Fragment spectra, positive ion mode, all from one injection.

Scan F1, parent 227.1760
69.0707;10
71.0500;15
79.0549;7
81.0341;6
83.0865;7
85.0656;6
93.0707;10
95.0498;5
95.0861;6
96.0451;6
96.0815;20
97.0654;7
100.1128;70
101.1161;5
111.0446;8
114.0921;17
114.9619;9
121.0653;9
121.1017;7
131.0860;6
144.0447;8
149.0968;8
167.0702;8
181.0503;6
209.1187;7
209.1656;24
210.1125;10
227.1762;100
Ion formula probably C12H23N2O2+. Confidence 0.90. Eluted at 5.3 min.
Peak formulas, by exact mass: 69.0707 C5H9+; 71.0500 C4H7O+; 79.0549 C6H7+; 81.0341 C5H5O+; 83.0865 C6H11+; 85.0656 C5H9O+; 93.0707 C7H9+; 95.0498 C6H7O+; 95.0861 C7H11+; 96.0451 C5H6NO+; 96.0815 C6H10N+; 97.0654 C6H9O+; 100.1128 C6H14N+; 111.0446 C6H7O2+; 114.0921 C6H12NO+; 121.0653 C8H9O+; 121.1017 C9H13+; 131.0860 C10H11+ (C2H12N2O2 lost); 149.0968 C10H13O+ (C2H10N2O lost); 209.1656 C12H21N2O+ (H2O lost); 227.1762 C12H23N2O2+ (precursor)

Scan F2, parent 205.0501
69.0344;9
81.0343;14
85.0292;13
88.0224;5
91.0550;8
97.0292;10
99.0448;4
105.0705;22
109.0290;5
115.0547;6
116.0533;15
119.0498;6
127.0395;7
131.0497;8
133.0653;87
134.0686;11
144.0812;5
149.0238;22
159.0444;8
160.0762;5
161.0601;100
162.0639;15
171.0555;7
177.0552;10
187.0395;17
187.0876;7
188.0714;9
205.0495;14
Ion formula C11H9O4+; adduct and structure open. Confidence 1.00. Eluted at 5.5 min.
Peak formulas, by exact mass: 69.0344 C4H5O+; 81.0343 C5H5O+; 85.0292 C4H5O2+; 91.0550 C7H7+; 97.0292 C5H5O2+; 105.0705 C8H9+ (C3O4 lost); 109.0290 C6H5O2+ (C5H4O2 lost); 115.0547 C9H7+ (C2H2O4 lost); 119.0498 C8H7O+ (C3H2O3 lost); 131.0497 C9H7O+ (C2H2O3 lost); 133.0653 C9H9O+ (C2O3 lost); 149.0238 C8H5O3+ (C3H4O lost); 159.0444 C10H7O2+ (CH2O2 lost); 161.0601 C10H9O2+ (CO2 lost); 177.0552 C10H9O3+ (CO lost); 187.0395 C11H7O3+ (H2O lost); 205.0495 C11H9O4+ (precursor)

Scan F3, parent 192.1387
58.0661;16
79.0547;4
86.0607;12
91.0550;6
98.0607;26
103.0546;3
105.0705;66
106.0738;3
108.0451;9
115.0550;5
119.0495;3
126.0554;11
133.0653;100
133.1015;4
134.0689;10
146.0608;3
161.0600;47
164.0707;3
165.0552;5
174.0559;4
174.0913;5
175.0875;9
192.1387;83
Ion formula C12H18NO+; adduct and structure open. Confidence 0.99. Eluted at 5.2 min.
Peak formulas, by exact mass: 58.0661 C3H8N+; 86.0607 C4H8NO+; 91.0550 C7H7+; 98.0607 C5H8NO+ (C7H10 lost); 105.0705 C8H9+ (C4H9NO lost); 108.0451 C6H6NO+ (C6H12 lost); 115.0550 C9H7+ (C3H11NO lost); 133.0653 C9H9O+ (C3H9N lost); 192.1387 C12H18NO+ (precursor)

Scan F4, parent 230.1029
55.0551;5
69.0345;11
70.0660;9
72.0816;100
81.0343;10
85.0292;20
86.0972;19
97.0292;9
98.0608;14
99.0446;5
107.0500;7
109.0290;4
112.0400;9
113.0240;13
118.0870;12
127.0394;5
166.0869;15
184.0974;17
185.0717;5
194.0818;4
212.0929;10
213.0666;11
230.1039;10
Ion formula C10H16NO5+; adduct and structure open. Confidence 0.99. Eluted at 5.6 min.
Peak formulas, by exact mass: 55.0551 C4H7+; 69.0345 C4H5O+; 70.0660 C4H8N+; 72.0816 C4H10N+; 81.0343 C5H5O+; 85.0292 C4H5O2+; 86.0972 C5H12N+; 97.0292 C5H5O2+; 98.0608 C5H8NO+; 99.0446 C5H7O2+; 107.0500 C7H7O+; 109.0290 C6H5O2+; 112.0400 C5H6NO2+; 113.0240 C5H5O3+; 118.0870 C5H12NO2+; 127.0394 C6H7O3+; 166.0869 C9H12NO2+ (CH2O2 + H2O lost); 184.0974 C9H14NO3+ (CH2O2 lost); 194.0818 C10H12NO3+ (2 H2O lost); 212.0929 C10H14NO4+ (H2O lost); 230.1039 C10H16NO5+ (precursor)

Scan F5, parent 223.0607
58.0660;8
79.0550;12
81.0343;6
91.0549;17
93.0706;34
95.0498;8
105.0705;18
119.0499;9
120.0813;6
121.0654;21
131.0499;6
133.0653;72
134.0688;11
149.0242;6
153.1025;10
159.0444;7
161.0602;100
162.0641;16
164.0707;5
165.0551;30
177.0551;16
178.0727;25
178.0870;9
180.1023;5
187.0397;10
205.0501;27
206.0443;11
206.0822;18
Ion formula C11H11O5+; adduct and structure open. Confidence 1.00. Eluted at 5.5 min.
Peak formulas, by exact mass: 79.0550 C6H7+; 81.0343 C5H5O+; 91.0549 C7H7+; 93.0706 C7H9+; 95.0498 C6H7O+; 105.0705 C8H9+; 119.0499 C8H7O+; 121.0654 C8H9O+; 131.0499 C9H7O+ (C2H4O4 lost); 133.0653 C9H9O+ (C2H2O4 lost); 149.0242 C8H5O3+ (C3H6O2 lost); 159.0444 C10H7O2+ (CH2O2 + H2O lost); 161.0602 C10H9O2+ (CH2O3 lost); 165.0551 C9H9O3+ (C2H2O2 lost); 177.0551 C10H9O3+ (CH2O2 lost); 187.0397 C11H7O3+ (2 H2O lost); 205.0501 C11H9O4+ (H2O lost)

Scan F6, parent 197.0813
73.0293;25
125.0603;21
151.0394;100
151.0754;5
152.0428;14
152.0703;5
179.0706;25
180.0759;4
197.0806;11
Ion formula C10H13O4+; adduct and structure open. Likely class: Organooxygen compounds. Confidence 1.00. Eluted at 5.2 min.
Peak formulas, by exact mass: 73.0293 C3H5O2+; 125.0603 C7H9O2+ (C3H4O2 lost); 151.0394 C8H7O3+ (C2H6O lost); 151.0754 C9H11O2+ (CH2O2 lost); 179.0706 C10H11O3+ (H2O lost); 197.0806 C10H13O4+ (precursor)

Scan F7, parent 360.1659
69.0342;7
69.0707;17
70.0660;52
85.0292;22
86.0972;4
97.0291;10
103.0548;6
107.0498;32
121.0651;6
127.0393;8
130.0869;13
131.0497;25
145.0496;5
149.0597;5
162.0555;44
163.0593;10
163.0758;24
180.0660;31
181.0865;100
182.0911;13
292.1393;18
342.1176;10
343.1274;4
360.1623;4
Ion formula C16H26NO8+; adduct and structure open. Confidence 1.00. Eluted at 5.1 min.
Peak formulas, by exact mass: 69.0342 C4H5O+; 69.0707 C5H9+; 85.0292 C4H5O2+; 97.0291 C5H5O2+; 103.0548 C8H7+; 107.0498 C7H7O+; 121.0651 C8H9O+; 127.0393 C6H7O3+; 131.0497 C9H7O+; 145.0496 C6H9O4+; 149.0597 C9H9O2+; 162.0555 C9H8NO2+; 163.0758 C10H11O2+; 180.0660 C9H10NO3+; 181.0865 C10H13O3+

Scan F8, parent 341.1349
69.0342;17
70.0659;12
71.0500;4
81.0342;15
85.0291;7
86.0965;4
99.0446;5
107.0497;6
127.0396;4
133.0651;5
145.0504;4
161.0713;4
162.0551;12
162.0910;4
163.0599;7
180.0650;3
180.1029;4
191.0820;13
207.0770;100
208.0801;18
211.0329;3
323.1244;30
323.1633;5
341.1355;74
Ion C15H21N2O7+, likely [M+H]+ of C15H20N2O7; structure open. Confidence 0.77. Eluted at 5.0 min.
Peak formulas, by exact mass: 69.0342 C4H5O+; 70.0659 C4H8N+; 71.0500 C4H7O+; 81.0342 C5H5O+; 85.0291 C4H5O2+; 99.0446 C5H7O2+; 107.0497 C7H7O+; 133.0651 C9H9O+; 145.0504 C6H9O4+; 161.0713 C9H9N2O+; 162.0551 C9H8NO2+; 191.0820 C10H11N2O2+; 207.0770 C10H11N2O3+; 341.1355 C15H21N2O7+ (precursor)

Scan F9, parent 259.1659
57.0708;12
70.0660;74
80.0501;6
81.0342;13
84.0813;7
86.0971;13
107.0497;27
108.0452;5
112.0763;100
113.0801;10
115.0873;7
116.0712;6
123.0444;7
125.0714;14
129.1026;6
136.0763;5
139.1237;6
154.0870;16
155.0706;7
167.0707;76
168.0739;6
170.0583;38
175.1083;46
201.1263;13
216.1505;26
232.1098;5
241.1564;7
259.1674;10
Ion formula C12H23N2O4+; adduct and structure open. Confidence 0.99. Eluted at 5.4 min.
Peak formulas, by exact mass: 57.0708 C4H9+; 70.0660 C4H8N+; 80.0501 C5H6N+; 81.0342 C5H5O+; 84.0813 C5H10N+; 86.0971 C5H12N+; 107.0497 C7H7O+; 108.0452 C6H6NO+; 112.0763 C6H10NO+; 115.0873 C5H11N2O+; 116.0712 C5H10NO2+; 123.0444 C7H7O2+; 125.0714 C6H9N2O+; 129.1026 C6H13N2O+; 136.0763 C8H10NO+; 139.1237 C8H15N2+; 154.0870 C8H12NO2+; 155.0706 C8H11O3+; 167.0707 C9H11O3+ (C3H12N2O lost); 170.0583 C8H10O4+•; 175.1083 C7H15N2O3+ (C5H8O lost); 241.1564 C12H21N2O3+ (H2O lost); 259.1674 C12H23N2O4+ (precursor)

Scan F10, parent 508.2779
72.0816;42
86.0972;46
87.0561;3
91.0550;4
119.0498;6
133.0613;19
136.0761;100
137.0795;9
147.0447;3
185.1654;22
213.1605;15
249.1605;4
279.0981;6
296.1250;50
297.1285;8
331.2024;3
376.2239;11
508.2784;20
Ion C24H38N5O7+, likely [M+H]+ of C24H37N5O7; structure open. Confidence 1.00. Eluted at 5.3 min.
Peak formulas, by exact mass: 72.0816 C4H10N+; 86.0972 C5H12N+; 91.0550 C7H7+; 119.0498 C8H7O+; 133.0613 C4H9N2O3+; 136.0761 C8H10NO+; 185.1654 C10H21N2O+; 213.1605 C11H21N2O2+; 249.1605 C14H21N2O2+; 279.0981 C13H15N2O5+; 296.1250 C13H18N3O5+; 376.2239 C20H30N3O4+; 508.2784 C24H38N5O7+ (precursor)

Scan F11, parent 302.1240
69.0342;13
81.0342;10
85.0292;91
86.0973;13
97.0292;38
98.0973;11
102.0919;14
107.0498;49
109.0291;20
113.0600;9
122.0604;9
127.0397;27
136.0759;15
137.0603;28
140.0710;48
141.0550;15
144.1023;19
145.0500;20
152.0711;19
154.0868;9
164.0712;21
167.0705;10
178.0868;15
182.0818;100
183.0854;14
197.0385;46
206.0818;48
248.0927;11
Ion C13H20NO7+, likely [M+H]+ of C13H19NO7; structure open. Confidence 0.93. Eluted at 5.6 min.
Structure candidates for C13H19NO7 [M+H]+, most likely first: CCC1=C(C)C(=O)N(C2OC(CO)C(O)C(O)C2O)C1=O (0.15); other (0.85)
Peak formulas, by exact mass: 69.0342 C4H5O+; 81.0342 C5H5O+; 85.0292 C4H5O2+; 86.0973 C5H12N+; 97.0292 C5H5O2+; 98.0973 C6H12N+; 102.0919 C5H12NO+; 107.0498 C7H7O+; 109.0291 C6H5O2+; 113.0600 C6H9O2+; 122.0604 C7H8NO+; 127.0397 C6H7O3+; 136.0759 C8H10NO+; 137.0603 C8H9O2+; 140.0710 C7H10NO2+; 141.0550 C7H9O3+; 144.1023 C7H14NO2+; 145.0500 C6H9O4+; 152.0711 C8H10NO2+; 154.0868 C8H12NO2+; 164.0712 C9H10NO2+; 167.0705 C9H11O3+; 178.0868 C10H12NO2+; 182.0818 C9H12NO3+; 206.0818 C11H12NO3+ (C2H8O4 lost); 248.0927 C13H14NO4+ (3 H2O lost)

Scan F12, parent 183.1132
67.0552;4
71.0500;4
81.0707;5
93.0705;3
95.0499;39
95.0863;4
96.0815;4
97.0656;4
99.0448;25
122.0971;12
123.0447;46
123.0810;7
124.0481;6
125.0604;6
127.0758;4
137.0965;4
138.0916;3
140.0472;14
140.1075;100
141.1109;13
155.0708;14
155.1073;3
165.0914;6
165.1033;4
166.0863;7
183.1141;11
Ion C9H15N2O2+, likely [M+H]+ of C9H14N2O2; structure open. Confidence 0.77. Eluted at 5.0 min.
Peak formulas, by exact mass: 71.0500 C4H7O+; 81.0707 C6H9+; 95.0499 C6H7O+ (C3H8N2O lost); 96.0815 C6H10N+ (C3H5NO2 lost); 97.0656 C6H9O+ (C3H6N2O lost); 99.0448 C5H7O2+ (C4H8N2 lost); 122.0971 C8H12N+ (CH3NO2 lost); 123.0447 C7H7O2+ (C2H8N2 lost); 123.0810 C8H11O+ (CH4N2O lost); 125.0604 C7H9O2+ (C2H6N2 lost); 140.1075 C8H14NO+ (HNCO lost); 166.0863 C9H12NO2+ (NH3 lost); 183.1141 C9H15N2O2+ (precursor)

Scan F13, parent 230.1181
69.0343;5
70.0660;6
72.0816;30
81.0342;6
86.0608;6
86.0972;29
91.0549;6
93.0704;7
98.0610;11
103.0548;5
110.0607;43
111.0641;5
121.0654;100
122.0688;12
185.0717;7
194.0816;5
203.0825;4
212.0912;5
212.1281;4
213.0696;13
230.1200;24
Ion formula C14H16NO2+; adduct and structure open. Confidence 0.99. Eluted at 5.4 min.
Peak formulas, by exact mass: 69.0343 C4H5O+; 70.0660 C4H8N+; 72.0816 C4H10N+; 81.0342 C5H5O+; 86.0608 C4H8NO+; 91.0549 C7H7+; 93.0704 C7H9+; 98.0610 C5H8NO+; 103.0548 C8H7+; 110.0607 C6H8NO+; 121.0654 C8H9O+; 230.1200 C14H16NO2+ (precursor)

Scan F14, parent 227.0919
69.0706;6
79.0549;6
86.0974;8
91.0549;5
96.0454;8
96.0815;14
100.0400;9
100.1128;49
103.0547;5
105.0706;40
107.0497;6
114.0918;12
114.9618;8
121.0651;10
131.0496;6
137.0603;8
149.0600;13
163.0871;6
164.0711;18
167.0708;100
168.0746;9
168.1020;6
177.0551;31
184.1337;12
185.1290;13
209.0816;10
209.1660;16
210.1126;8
Ion C11H15O5+, likely [M+H]+ of C11H14O5; structure open. Confidence 0.96. Eluted at 5.0 min.
Structure candidates for C11H14O5 [M+H]+, most likely first: Genipin, COC(=O)C1=COC(O)C2C(CO)=CCC12 (0.16); COC(=O)C1=COC(O)C2C1CC1OC12C (0.04); other (0.80)
Peak formulas, by exact mass: 69.0706 C5H9+; 79.0549 C6H7+; 91.0549 C7H7+; 103.0547 C8H7+; 105.0706 C8H9+; 107.0497 C7H7O+; 121.0651 C8H9O+; 131.0496 C9H7O+ (C2H8O4 lost); 137.0603 C8H9O2+ (C3H6O3 lost); 149.0600 C9H9O2+ (C2H6O3 lost); 167.0708 C9H11O3+ (C2H4O2 lost); 177.0551 C10H9O3+ (CH6O2 lost); 209.0816 C11H13O4+ (H2O lost)

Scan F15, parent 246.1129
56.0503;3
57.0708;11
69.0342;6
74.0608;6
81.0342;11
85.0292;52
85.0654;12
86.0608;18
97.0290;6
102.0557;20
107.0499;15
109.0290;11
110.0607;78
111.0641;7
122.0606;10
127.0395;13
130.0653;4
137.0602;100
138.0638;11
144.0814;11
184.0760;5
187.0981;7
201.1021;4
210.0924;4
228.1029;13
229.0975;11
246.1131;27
Ion formula C14H16NO3+; adduct and structure open. Confidence 1.00. Eluted at 5.1 min.
Peak formulas, by exact mass: 57.0708 C4H9+; 69.0342 C4H5O+; 74.0608 C3H8NO+; 81.0342 C5H5O+; 85.0292 C4H5O2+; 85.0654 C5H9O+; 86.0608 C4H8NO+; 97.0290 C5H5O2+; 102.0557 C4H8NO2+; 107.0499 C7H7O+; 109.0290 C6H5O2+; 110.0607 C6H8NO+; 122.0606 C7H8NO+; 127.0395 C6H7O3+; 130.0653 C9H8N+; 137.0602 C8H9O2+; 144.0814 C10H10N+; 184.0760 C12H10NO+ (C2H6O2 lost); 228.1029 C14H14NO2+ (H2O lost); 246.1131 C14H16NO3+ (precursor)

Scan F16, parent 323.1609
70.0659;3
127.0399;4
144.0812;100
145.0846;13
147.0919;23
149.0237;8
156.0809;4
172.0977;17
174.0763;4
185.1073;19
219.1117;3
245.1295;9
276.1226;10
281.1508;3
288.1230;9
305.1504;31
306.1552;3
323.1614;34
Ion C16H23N2O5+, likely [M+H]+ of C16H22N2O5; structure open. Confidence 0.99. Eluted at 5.0 min.
Peak formulas, by exact mass: 127.0399 C6H7O3+; 144.0812 C10H10N+; 147.0919 C9H11N2+; 149.0237 C8H5O3+; 172.0977 C8H14NO3+; 174.0763 C7H12NO4+; 245.1295 C14H17N2O2+ (C2H6O3 lost); 305.1504 C16H21N2O4+ (H2O lost); 323.1614 C16H23N2O5+ (precursor)

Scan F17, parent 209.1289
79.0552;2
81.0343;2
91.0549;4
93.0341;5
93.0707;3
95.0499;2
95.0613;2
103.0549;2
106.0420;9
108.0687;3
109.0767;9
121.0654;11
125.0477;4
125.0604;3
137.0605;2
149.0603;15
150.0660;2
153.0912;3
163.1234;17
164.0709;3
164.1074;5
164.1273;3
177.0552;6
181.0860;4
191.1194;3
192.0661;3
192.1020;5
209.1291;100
Ion formula C11H17N2O2+; adduct and structure open. Confidence 0.99. Eluted at 5.2 min.
Peak formulas, by exact mass: 79.0552 C6H7+; 81.0343 C5H5O+; 91.0549 C7H7+; 93.0341 C6H5O+; 93.0707 C7H9+; 95.0499 C6H7O+; 95.0613 C5H7N2+; 103.0549 C8H7+; 106.0420 C7H6O+•; 108.0687 C6H8N2+•; 109.0767 C6H9N2+; 121.0654 C8H9O+ (C3H8N2O lost); 125.0477 C6H7NO2+•; 125.0604 C7H9O2+ (C4H8N2 lost); 137.0605 C8H9O2+ (C3H8N2 lost); 149.0603 C9H9O2+ (C2H8N2 lost); 153.0912 C9H13O2+ (C2H4N2 lost); 163.1234 C10H15N2+ (CH2O2 lost); 164.0709 C9H10NO2+ (C2H7N lost); 164.1074 C10H14NO+ (CH3NO lost); 191.1194 C11H15N2O+ (H2O lost); 192.1020 C11H14NO2+ (NH3 lost); 209.1291 C11H17N2O2+ (precursor)

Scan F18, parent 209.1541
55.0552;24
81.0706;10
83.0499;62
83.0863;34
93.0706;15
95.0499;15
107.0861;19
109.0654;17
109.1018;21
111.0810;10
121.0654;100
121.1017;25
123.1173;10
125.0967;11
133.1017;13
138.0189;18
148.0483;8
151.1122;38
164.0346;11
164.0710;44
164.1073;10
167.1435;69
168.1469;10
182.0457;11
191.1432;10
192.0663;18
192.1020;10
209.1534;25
Ion formula C13H21O2+; adduct and structure open. Confidence 1.00. Eluted at 5.5 min.
Peak formulas, by exact mass: 55.0552 C4H7+; 81.0706 C6H9+; 83.0499 C5H7O+; 83.0863 C6H11+; 93.0706 C7H9+; 95.0499 C6H7O+; 107.0861 C8H11+; 109.0654 C7H9O+; 109.1018 C8H13+; 111.0810 C7H11O+ (C6H10O lost); 121.0654 C8H9O+ (C5H12O lost); 121.1017 C9H13+ (C4H8O2 lost); 123.1173 C9H15+ (C4H6O2 lost); 125.0967 C8H13O+ (C5H8O lost); 133.1017 C10H13+ (C3H8O2 lost); 151.1122 C10H15O+ (C3H6O lost); 167.1435 C11H19O+ (C2H2O lost); 191.1432 C13H19O+ (H2O lost); 209.1534 C13H21O2+ (precursor)

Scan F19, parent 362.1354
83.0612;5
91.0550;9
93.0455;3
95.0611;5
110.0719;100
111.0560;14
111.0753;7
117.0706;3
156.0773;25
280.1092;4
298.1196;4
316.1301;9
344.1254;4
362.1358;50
Ion C17H20N3O6+, likely [M+H]+ of C17H19N3O6; structure open. Confidence 1.00. Eluted at 5.6 min.
Structure candidates for C17H19N3O6 [M+H]+, most likely first: O=C(CC(O)(Cc1ccccc1)C(=O)O)NC(Cc1cnc[nH]1)C(=O)O (in silico) (0.15); other (0.85)
Peak formulas, by exact mass: 83.0612 C4H7N2+; 91.0550 C7H7+; 95.0611 C5H7N2+; 110.0719 C5H8N3+; 111.0560 C5H7N2O+; 156.0773 C6H10N3O2+; 316.1301 C16H18N3O4+ (CH2O2 lost); 344.1254 C17H18N3O5+ (H2O lost); 362.1358 C17H20N3O6+ (precursor)

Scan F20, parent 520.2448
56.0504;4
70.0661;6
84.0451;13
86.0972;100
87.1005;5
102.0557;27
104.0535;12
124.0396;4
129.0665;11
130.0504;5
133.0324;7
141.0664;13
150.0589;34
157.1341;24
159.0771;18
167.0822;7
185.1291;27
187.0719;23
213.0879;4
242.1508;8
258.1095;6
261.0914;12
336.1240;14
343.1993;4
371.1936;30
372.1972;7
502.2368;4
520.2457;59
Ion C21H38N5O8S+, likely [M+H]+ of C21H37N5O8S; structure open. Confidence 1.00. Eluted at 5.6 min.
Peak formulas, by exact mass: 70.0661 C4H8N+; 84.0451 C4H6NO+; 86.0972 C5H12N+; 102.0557 C4H8NO2+; 104.0535 C4H10NS+; 129.0665 C5H9N2O2+; 130.0504 C5H8NO3+; 133.0324 C5H9O2S+; 141.0664 C6H9N2O2+; 150.0589 C5H12NO2S+; 157.1341 C8H17N2O+; 159.0771 C6H11N2O3+; 167.0822 C8H11N2O2+; 185.1291 C9H17N2O2+; 187.0719 C7H11N2O4+; 213.0879 C9H13N2O4+; 242.1508 C11H20N3O3+; 258.1095 C10H16N3O5+; 261.0914 C10H17N2O4S+; 336.1240 C12H22N3O6S+; 343.1993 C15H27N4O5+; 371.1936 C16H27N4O6+; 520.2457 C21H38N5O8S+ (precursor)

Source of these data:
Source: Cyrtopodium glutiniferum
Mass spectrometer: Q Exactive Plus
Preparation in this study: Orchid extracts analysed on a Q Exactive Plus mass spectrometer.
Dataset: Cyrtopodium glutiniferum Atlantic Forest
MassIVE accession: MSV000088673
